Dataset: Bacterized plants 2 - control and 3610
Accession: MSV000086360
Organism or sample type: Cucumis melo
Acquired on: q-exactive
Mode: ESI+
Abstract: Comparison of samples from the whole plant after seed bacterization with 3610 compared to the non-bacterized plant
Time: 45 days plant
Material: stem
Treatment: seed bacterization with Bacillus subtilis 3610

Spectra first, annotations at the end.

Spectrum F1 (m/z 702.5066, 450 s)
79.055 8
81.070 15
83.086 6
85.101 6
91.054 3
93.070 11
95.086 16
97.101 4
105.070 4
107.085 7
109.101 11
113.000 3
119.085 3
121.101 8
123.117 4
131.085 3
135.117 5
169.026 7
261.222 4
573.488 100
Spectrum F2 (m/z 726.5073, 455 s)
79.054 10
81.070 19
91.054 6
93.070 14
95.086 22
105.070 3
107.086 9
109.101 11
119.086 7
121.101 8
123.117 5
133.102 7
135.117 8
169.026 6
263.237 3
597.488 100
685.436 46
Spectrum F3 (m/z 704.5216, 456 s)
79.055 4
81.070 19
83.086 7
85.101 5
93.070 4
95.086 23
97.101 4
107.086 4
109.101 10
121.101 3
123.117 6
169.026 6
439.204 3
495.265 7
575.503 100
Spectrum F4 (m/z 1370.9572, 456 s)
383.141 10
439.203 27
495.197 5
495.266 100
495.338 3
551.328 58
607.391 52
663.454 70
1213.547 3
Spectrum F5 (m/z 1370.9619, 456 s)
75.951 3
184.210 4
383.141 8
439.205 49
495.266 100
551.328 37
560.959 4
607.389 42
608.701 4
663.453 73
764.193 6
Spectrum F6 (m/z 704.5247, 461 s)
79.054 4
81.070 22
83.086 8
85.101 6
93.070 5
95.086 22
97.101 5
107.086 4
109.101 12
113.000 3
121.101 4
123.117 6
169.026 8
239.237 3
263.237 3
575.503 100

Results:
F1 (702.5066): Composition C38H73NO8P+; not identified further.
F2 (726.5073): Composition C38H74NNaO8P+; not identified further. This ion alone may not settle the call.
F3 (704.5216): Composition C38H75NO8P+; not identified further. Class: Glycerophospholipids. Estimated probability 1.00.
F4 (1370.9572): No confident match or formula.
F5 (1370.9619): No confident match or formula.
F6 (704.5247): Composition C38H75NO8P+; not identified further. Class: Glycerophospholipids.
